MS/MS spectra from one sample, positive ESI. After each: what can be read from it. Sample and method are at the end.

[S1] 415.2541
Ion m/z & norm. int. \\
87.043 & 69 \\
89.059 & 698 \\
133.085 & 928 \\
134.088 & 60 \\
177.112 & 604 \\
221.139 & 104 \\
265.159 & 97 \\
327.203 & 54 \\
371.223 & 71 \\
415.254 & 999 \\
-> C18H38O10, seen as [M+H]+. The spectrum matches Nonaethylene glycol, OCCOCCOCCOCCOCCOCCOCCOCCOCCO (MSI level 2). tR 2.4 min.
Peak assignments: 415.254 precursor; 221.139 C10H21O5+ (piece *CCOCCOCCOCCOCCO); 133.085 C6H13O3+ (piece *CCOCCOCCO); 89.059 C4H9O2+ (piece *CCOCCO)

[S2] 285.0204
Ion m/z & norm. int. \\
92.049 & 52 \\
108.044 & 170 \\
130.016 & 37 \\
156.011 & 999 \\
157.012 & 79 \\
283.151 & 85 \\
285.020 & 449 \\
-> Best structure, with high confidence: Sulfachloropyridazine, Nc1ccc(S(=O)(=O)Nc2ccc(Cl)nn2)cc1 (C10H9ClN4O2S, [M+H]+). Confidence 0.91. tR 2.4 min.
Peak assignments: 285.020 precursor; 156.011 C6H6NO2S+ (piece *S(=O)(=O)c1ccc(N)cc1); 108.044 C6H6NO+; 92.049 C6H6N+ (piece *c1ccc(N)cc1)
Candidates for C10H9ClN4O2S [M+H]+, with the chance of each: 91% Sulfachloropyridazine, Nc1ccc(S(=O)(=O)Nc2ccc(Cl)nn2)cc1; 4% Sulfaclozine, Nc1ccc(S(=O)(=O)Nc2cncc(Cl)n2)cc1; 5% none of these

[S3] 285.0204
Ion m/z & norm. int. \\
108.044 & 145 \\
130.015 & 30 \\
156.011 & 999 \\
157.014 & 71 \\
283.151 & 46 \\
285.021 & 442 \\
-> Best structure, with high confidence: Sulfachloropyridazine, Nc1ccc(S(=O)(=O)Nc2ccc(Cl)nn2)cc1 (C10H9ClN4O2S, [M+H]+). Confidence 0.91. tR 2.5 min.
Peak assignments: 285.021 precursor; 156.011 C6H6NO2S+ (piece *S(=O)(=O)c1ccc(N)cc1); 108.044 C6H6NO+
Candidates for C10H9ClN4O2S [M+H]+, with the chance of each: 91% Sulfachloropyridazine, Nc1ccc(S(=O)(=O)Nc2ccc(Cl)nn2)cc1; 4% Sulfaclozine, Nc1ccc(S(=O)(=O)Nc2cncc(Cl)n2)cc1; 5% none of these

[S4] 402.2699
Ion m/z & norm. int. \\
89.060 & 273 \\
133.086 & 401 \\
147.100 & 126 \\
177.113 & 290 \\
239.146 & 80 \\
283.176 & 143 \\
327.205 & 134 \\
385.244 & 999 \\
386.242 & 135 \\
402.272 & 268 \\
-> Likely formula C17H36O9 ([M+NH4]+, ion C17H40NO9+). Confidence 0.93. tR 2.5 min.
Peak assignments: 402.272 precursor; 385.244 C17H37O9+ (NH3 lost); 283.176 C15H25NO4+•; 133.086 C6H13O3+; 89.060 C4H9O2+
Candidates for C17H36O9 [M+NH4]+, with the chance of each: 15% CC(O)COCCOCCOCCOCCOCCOCCOCCO; 10% COCCOCCOCCOCCOCCOCCOCCOCCO; 9% OCCCOCCOCCOCCOCCOCCOCCOCCO (in silico); 66% none of these

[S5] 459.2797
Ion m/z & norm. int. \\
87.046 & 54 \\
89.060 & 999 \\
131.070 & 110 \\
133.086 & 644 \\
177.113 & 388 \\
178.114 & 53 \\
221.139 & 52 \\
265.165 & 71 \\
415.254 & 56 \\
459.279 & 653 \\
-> Tentative: decaethylene glycol (C20H42O11, [M+H]+), C(O)COCCOCCOCCOCCOCCOCCOCCOCCOCCO, or a close isomer. tR 2.5 min.
Peak assignments: 459.279 precursor; 415.254 C18H39O10+ (C2H4O lost); 265.165 C12H25O6+; 221.139 C10H21O5+; 133.086 C6H13O3+; 131.070 C6H11O3+; 89.060 C4H9O2+

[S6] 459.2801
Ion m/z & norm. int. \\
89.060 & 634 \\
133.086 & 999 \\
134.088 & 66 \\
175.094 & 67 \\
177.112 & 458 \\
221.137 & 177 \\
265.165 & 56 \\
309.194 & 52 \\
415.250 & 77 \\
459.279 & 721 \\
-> Putatively decaethylene glycol (C20H42O11, [M+H]+): OCCOCCOCCOCCOCCOCCOCCOCCOCCOCCO. tR 2.5 min.
Peak assignments: 459.279 precursor; 265.165 C12H25O6+ (piece *CCOCCOCCOCCOCCOCCO); 133.086 C6H13O3+ (piece *CCOCCOCCO); 89.060 C4H9O2+ (piece *CCOCCO)

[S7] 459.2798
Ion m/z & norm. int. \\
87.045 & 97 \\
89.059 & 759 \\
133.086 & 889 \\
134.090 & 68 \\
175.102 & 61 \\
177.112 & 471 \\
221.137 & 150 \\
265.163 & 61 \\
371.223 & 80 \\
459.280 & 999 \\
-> Tentative: decaethylene glycol (C20H42O11, [M+H]+), OCCOCCOCCOCCOCCOCCOCCOCCOCCOCCO, or a close isomer. tR 2.5 min.
Peak assignments: 459.280 precursor; 265.163 C12H25O6+; 133.086 C6H13O3+; 89.059 C4H9O2+; 87.045 C4H7O2+

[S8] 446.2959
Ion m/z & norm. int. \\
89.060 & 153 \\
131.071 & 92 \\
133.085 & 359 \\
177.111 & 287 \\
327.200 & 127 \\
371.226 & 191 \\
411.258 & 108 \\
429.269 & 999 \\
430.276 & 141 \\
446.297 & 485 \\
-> Composition C19H44NO10+; not identified further. This ion alone may not settle the call. Confidence 0.96. tR 2.6 min.
Peak assignments: 446.297 precursor; 429.269 C19H41O10+ (NH3 lost); 411.258 C19H39O9+ (H2O + NH3 lost); 371.226 C16H35O9+ (C3H9NO lost); 327.200 C14H31O8+; 133.085 C6H13O3+; 89.060 C4H9O2+

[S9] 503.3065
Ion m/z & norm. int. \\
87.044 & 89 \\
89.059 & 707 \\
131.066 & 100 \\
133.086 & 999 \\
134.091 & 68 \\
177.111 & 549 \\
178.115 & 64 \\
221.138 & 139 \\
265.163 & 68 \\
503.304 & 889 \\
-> Tentative: undecaethylene glycol (C22H46O12, [M+H]+), OCCOCCOCCOCCOCCOCCOCCOCCOCCOCCOCCO, or a close isomer. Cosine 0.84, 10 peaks. tR 2.6 min.
Peak assignments: 503.304 precursor; 265.163 C12H25O6+; 221.138 C10H21O5+; 133.086 C6H13O3+; 89.059 C4H9O2+; 87.044 C4H7O2+

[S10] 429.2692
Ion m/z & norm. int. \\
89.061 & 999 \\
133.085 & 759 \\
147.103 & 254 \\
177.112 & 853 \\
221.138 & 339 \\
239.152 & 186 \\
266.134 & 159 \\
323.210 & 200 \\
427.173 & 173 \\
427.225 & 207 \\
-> Composition C19H41O10+; not identified further. Confidence 0.99. tR 2.6 min.
Peak assignments: 221.138 C10H21O5+; 133.085 C6H13O3+; 89.061 C4H9O2+

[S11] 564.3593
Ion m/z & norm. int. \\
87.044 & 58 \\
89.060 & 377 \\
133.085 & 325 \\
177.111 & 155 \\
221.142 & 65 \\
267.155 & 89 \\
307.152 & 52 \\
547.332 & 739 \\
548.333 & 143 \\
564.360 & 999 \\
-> Best structure, with high confidence: dodecaethylene glycol, OCCOCCOCCOCCOCCOCCOCCOCCOCCOCCOCCOCCO (C24H50O13, [M+NH4]+). Confidence 0.93. tR 2.7 min.
Peak assignments: 564.360 precursor; 547.332 C24H51O13+ (NH3 lost); 133.085 C6H13O3+ (piece *CCOCCOCCO); 89.060 C4H9O2+ (piece *CCOCCO); 87.044 C4H7O2+
Candidates for C24H50O13 [M+NH4]+, with the chance of each: 93% dodecaethylene glycol, OCCOCCOCCOCCOCCOCCOCCOCCOCCOCCOCCOCCO; 7% none of these

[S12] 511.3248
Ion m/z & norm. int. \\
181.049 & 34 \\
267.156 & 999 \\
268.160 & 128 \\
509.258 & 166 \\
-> Composition C26H48NaO8+; not identified further. Confidence 0.98. tR 2.7 min.
Peak assignments: 267.156 C13H24NaO4+

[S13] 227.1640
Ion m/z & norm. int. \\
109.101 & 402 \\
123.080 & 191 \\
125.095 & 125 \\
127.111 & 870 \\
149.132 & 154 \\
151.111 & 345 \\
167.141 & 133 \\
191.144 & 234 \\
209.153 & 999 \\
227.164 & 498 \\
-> Likely formula C13H22O3 ([M+H]+, ion C13H23O3+). Confidence 0.89. tR 2.8 min.
Peak assignments: 227.164 precursor; 209.153 C13H21O2+ (H2O lost); 191.144 C13H19O+ (2 H2O lost); 151.111 C10H15O+ (C3H8O2 lost); 149.132 C11H17+ (C2H6O3 lost); 127.111 C8H15O+; 123.080 C8H11O+; 109.101 C8H13+
Candidates for C13H22O3 [M+H]+, with the chance of each: 19% 6,6-dimethyl-2,5,10-undecanetrione, CC(=O)CCCC(C)(C)C(=O)CCC(C)=O; 81% none of these

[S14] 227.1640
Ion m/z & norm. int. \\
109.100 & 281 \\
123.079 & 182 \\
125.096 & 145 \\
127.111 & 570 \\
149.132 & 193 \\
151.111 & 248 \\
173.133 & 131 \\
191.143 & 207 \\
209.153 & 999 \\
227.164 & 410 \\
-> Likely formula C13H22O3 ([M+H]+, ion C13H23O3+). Confidence 0.89. tR 2.8 min.
Peak assignments: 227.164 precursor; 209.153 C13H21O2+ (H2O lost); 191.143 C13H19O+ (2 H2O lost); 151.111 C10H15O+ (C3H8O2 lost); 149.132 C11H17+ (C2H6O3 lost); 127.111 C8H15O+; 125.096 C8H13O+; 109.100 C8H13+
Candidates for C13H22O3 [M+H]+, with the chance of each: 19% 6,6-dimethyl-2,5,10-undecanetrione, CC(=O)CCCC(C)(C)C(=O)CCC(C)=O; 81% none of these

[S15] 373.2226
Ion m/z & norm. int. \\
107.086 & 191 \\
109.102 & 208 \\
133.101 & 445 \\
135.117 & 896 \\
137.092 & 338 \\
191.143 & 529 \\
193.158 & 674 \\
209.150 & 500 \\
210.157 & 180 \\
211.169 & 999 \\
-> Likely formula C19H32O7 ([M+H]+, ion C19H33O7+). Confidence 0.96. tR 2.8 min.
Peak assignments: 211.169 C13H23O2+; 193.158 C13H21O+; 191.143 C13H19O+; 135.117 C10H15+; 133.101 C10H13+; 109.102 C8H13+; 107.086 C8H11+

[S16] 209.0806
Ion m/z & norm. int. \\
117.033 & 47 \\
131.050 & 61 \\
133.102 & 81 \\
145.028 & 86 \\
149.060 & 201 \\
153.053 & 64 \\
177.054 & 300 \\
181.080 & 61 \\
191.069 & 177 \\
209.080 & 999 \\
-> Composition C11H13O4+; not identified further. Confidence 1.00. tR 2.8 min.
Peak assignments: 209.080 precursor; 177.054 C10H9O3+ (CH4O lost); 149.060 C9H9O2+ (C2H4O2 lost); 145.028 C9H5O2+ (C2H8O2 lost); 117.033 C8H5O+ (C3H8O3 lost)
Candidates for C11H12O4 [M+H]+, with the chance of each: 26% Sinapaldehyde, COc1cc(C=CC=O)cc(OC)c1O; 19% Methyl ferulate, COC(=O)C=Cc1ccc(O)c(OC)c1; 55% none of these

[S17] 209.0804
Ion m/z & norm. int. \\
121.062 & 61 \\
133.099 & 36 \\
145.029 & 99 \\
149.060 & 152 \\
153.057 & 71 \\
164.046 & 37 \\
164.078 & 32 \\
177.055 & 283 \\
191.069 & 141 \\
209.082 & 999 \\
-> Composition C11H13O4+; not identified further. Confidence 1.00. tR 2.9 min.
Peak assignments: 209.082 precursor; 177.055 C10H9O3+ (CH4O lost); 164.046 C9H8O3+•; 149.060 C9H9O2+ (C2H4O2 lost); 145.029 C9H5O2+ (C2H8O2 lost)
Candidates for C11H12O4 [M+H]+, with the chance of each: 26% Methyl ferulate, COC(=O)C=Cc1ccc(O)c(OC)c1; 7% Sinapaldehyde, COc1cc(C=CC=O)cc(OC)c1O; 67% none of these

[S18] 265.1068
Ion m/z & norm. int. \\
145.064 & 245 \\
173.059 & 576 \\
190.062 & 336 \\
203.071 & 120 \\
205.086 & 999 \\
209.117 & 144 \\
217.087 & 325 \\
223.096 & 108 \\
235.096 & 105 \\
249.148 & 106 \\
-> Composition C14H17O5+; not identified further. Confidence 1.00. tR 2.9 min.
Peak assignments: 235.096 C13H15O4+ (CH2O lost); 223.096 C12H15O4+ (C2H2O lost); 217.087 C13H13O3+ (CH4O2 lost); 209.117 C12H17O3+ (C2O2 lost); 205.086 C12H13O3+ (C2H4O2 lost); 190.062 C11H10O3+•; 173.059 C11H9O2+ (C3H8O3 lost); 145.064 C10H9O+

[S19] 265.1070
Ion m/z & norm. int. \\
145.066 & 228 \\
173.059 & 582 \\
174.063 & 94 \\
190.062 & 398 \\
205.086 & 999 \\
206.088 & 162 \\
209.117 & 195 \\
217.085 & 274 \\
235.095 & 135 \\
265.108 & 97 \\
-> Composition C14H17O5+; not identified further. Confidence 1.00. tR 2.9 min.
Peak assignments: 265.108 precursor; 217.085 C13H13O3+ (CH4O2 lost); 209.117 C12H17O3+ (C2O2 lost); 205.086 C12H13O3+ (C2H4O2 lost); 190.062 C11H10O3+•; 173.059 C11H9O2+ (C3H8O3 lost); 145.066 C10H9O+

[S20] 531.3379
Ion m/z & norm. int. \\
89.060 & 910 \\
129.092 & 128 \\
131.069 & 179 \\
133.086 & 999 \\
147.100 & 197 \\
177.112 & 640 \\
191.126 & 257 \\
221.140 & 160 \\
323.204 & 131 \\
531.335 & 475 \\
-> Composition C24H51O12+; not identified further. Confidence 0.97. tR 3.0 min.
Peak assignments: 531.335 precursor; 133.086 C6H13O3+; 129.092 C7H13O2+; 89.060 C4H9O2+

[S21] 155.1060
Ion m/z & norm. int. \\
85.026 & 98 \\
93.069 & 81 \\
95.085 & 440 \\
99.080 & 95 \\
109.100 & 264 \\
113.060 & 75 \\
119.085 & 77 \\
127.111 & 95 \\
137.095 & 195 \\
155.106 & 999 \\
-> Likely formula C9H14O2 ([M+H]+, ion C9H15O2+). Confidence 0.91. tR 3.3 min.
Peak assignments: 155.106 precursor; 137.095 C9H13O+ (H2O lost); 127.111 C8H15O+ (CO lost); 119.085 C9H11+ (2 H2O lost); 113.060 C6H9O2+ (C3H6 lost); 109.100 C8H13+ (CH2O2 lost); 99.080 C6H11O+ (C3H4O lost); 95.085 C7H11+ (C2H4O2 lost)
Candidates for C9H14O2 [M+H]+, with the chance of each: 14% 5-pent-1-enyloxolan-2-one, CCCC=CC1CCC(=O)O1; 4% 5-(3-methylbut-1-enyl)oxolan-2-one, CC(C)C=CC1CCC(=O)O1; 82% none of these

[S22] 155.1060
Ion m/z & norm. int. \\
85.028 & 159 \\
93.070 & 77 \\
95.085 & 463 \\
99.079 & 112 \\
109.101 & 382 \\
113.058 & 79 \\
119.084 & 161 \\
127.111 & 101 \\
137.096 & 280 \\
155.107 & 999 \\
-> Likely formula C9H14O2 ([M+H]+, ion C9H15O2+). Confidence 0.91. tR 3.4 min.
Peak assignments: 155.107 precursor; 137.096 C9H13O+ (H2O lost); 127.111 C8H15O+ (CO lost); 119.084 C9H11+ (2 H2O lost); 109.101 C8H13+ (CH2O2 lost); 99.079 C6H11O+ (C3H4O lost); 95.085 C7H11+ (C2H4O2 lost); 93.070 C7H9+ (C2H6O2 lost); 85.028 C4H5O2+ (C5H10 lost)
Candidates for C9H14O2 [M+H]+, with the chance of each: 14% 5-pent-1-enyloxolan-2-one, CCCC=CC1CCC(=O)O1; 4% 5-(3-methylbut-1-enyl)oxolan-2-one, CC(C)C=CC1CCC(=O)O1; 82% none of these

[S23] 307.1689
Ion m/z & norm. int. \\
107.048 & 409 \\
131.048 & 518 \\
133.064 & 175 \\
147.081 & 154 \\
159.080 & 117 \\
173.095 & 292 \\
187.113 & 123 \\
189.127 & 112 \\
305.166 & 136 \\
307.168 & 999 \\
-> Composition C21H23O2+; not identified further. Possibly formed in the source. Confidence 0.92. tR 3.4 min.
Peak assignments: 307.168 precursor; 189.127 C13H17O+; 187.113 C13H15O+; 173.095 C12H13O+; 159.080 C11H11O+; 133.064 C9H9O+; 131.048 C9H7O+; 107.048 C7H7O+

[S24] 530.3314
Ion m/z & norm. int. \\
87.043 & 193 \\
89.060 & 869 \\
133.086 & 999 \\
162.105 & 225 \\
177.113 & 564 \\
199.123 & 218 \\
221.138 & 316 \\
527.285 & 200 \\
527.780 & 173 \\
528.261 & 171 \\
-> Composition C27H48NO9+; not identified further. Confidence 0.91. tR 3.6 min.
Peak assignments: 221.138 C10H21O5+; 133.086 C6H13O3+; 89.060 C4H9O2+

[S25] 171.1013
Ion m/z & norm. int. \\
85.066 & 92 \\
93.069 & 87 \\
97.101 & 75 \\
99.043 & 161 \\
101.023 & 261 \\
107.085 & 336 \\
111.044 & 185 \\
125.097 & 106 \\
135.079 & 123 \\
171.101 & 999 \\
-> Likely formula C9H14O3 ([M+H]+, ion C9H15O3+). Confidence 0.94. tR 3.9 min.
Peak assignments: 171.101 precursor; 111.044 C6H7O2+ (C3H8O lost); 107.085 C8H11+ (CH2O2 + H2O lost); 101.023 C4H5O3+ (C5H10 lost); 99.043 C5H7O2+ (C4H8O lost); 97.101 C7H13+ (C2H2O3 lost); 93.069 C7H9+ (C2H6O3 lost); 85.066 C5H9O+ (C4H6O2 lost)

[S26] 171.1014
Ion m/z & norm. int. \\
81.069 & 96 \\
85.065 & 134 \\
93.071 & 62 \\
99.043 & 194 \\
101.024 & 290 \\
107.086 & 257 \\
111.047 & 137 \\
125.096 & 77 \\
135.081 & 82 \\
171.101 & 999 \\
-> Likely formula C9H14O3 ([M+H]+, ion C9H15O3+). Confidence 0.93. tR 3.9 min.
Peak assignments: 171.101 precursor; 135.081 C9H11O+ (2 H2O lost); 125.096 C8H13O+ (CH2O2 lost); 107.086 C8H11+ (CH2O2 + H2O lost); 101.024 C4H5O3+ (C5H10 lost); 85.065 C5H9O+ (C4H6O2 lost); 81.069 C6H9+ (C3H6O3 lost)

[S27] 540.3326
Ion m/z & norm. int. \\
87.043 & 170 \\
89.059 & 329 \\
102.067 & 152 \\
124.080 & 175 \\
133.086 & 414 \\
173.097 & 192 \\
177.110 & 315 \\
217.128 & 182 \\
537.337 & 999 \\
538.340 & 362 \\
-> No confident match or formula. tR 3.9 min.

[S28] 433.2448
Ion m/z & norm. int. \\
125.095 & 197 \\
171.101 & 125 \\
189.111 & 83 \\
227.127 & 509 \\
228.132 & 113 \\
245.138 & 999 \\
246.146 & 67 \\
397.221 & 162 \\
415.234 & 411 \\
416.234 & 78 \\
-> Tentative composition C21H37O9+. tR 4.1 min.
Peak assignments: 397.221 C21H33O7+ (2 H2O lost); 245.138 C12H21O5+; 227.127 C12H19O4+; 189.111 C9H17O4+; 171.101 C9H15O3+; 125.095 C8H13O+

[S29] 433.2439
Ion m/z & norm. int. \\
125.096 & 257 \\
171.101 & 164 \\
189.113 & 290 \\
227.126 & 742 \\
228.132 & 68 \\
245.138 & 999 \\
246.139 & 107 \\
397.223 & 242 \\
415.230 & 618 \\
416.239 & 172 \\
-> Tentative composition C21H37O9+. tR 4.1 min.
Peak assignments: 416.239 C21H36O8+•; 397.223 C21H33O7+ (2 H2O lost); 245.138 C12H21O5+; 171.101 C9H15O3+; 125.096 C8H13O+

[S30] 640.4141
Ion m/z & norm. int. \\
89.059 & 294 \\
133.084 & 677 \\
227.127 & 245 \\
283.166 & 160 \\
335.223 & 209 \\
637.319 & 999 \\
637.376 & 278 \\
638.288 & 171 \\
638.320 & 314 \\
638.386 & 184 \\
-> No annotation. tR 5.2 min.

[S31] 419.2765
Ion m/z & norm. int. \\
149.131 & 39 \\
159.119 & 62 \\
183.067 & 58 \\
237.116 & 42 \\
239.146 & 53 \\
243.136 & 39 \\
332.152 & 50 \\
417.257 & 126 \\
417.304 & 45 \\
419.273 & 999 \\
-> No annotation. tR 5.2 min.

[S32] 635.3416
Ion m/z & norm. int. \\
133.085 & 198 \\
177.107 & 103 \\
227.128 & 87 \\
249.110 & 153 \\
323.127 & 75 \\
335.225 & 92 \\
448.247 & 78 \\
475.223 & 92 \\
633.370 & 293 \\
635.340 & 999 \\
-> No annotation. tR 5.3 min.

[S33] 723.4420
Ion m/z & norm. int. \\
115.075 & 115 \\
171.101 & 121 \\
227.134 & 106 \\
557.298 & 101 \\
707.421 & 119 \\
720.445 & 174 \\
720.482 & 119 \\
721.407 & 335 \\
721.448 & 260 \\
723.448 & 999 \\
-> Not annotated. tR 5.5 min.

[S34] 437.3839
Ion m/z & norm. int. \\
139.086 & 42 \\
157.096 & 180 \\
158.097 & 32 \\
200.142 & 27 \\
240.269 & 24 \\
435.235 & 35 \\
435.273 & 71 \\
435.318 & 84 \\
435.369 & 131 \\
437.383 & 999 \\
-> No confident match or formula. tR 5.5 min.

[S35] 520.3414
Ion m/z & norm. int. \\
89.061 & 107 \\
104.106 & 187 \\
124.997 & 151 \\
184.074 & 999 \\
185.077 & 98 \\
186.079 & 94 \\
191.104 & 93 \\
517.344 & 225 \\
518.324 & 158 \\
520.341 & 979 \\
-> Fragments are those of a lysophosphatidylcholine. Mass fits LPC 18:2, C26H50NO7P, as [M+H]+. tR 5.8 min.
Peak assignments: 520.341 precursor; 184.074 C5H15NO4P+; 104.106 C5H14NO+

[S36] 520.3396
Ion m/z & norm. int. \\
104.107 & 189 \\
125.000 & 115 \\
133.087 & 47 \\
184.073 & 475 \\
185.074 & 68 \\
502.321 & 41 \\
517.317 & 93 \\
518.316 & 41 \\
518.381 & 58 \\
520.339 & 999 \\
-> lysophosphatidylcholine; LPC 18:2; C26H50NO7P; [M+H]+. tR 5.8 min.
Peak assignments: 520.339 precursor; 184.073 C5H15NO4P+; 125.000 C2H6O4P+; 104.107 C5H14NO+

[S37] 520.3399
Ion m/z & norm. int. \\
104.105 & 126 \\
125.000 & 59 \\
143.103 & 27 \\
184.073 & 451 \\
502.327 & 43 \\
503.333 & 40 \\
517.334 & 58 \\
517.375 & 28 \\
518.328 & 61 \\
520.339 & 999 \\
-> Lipid: LPC 18:2 (C26H50NO7P, [M+H]+). tR 5.8 min.
Peak assignments: 520.339 precursor; 502.327 C26H49NO6P+ (H2O lost); 184.073 C5H15NO4P+; 125.000 C2H6O4P+

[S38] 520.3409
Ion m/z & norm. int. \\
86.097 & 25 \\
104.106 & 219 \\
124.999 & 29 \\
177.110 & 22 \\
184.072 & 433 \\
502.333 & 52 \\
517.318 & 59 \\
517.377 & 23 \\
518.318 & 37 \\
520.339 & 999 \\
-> lysophosphatidylcholine; LPC 18:2; C26H50NO7P; [M+H]+. Double-bond position and branching are not determined. tR 5.8 min.
Peak assignments: 520.339 precursor; 184.072 C5H15NO4P+; 124.999 C2H6O4P+; 104.106 C5H14NO+; 86.097 C5H12N+
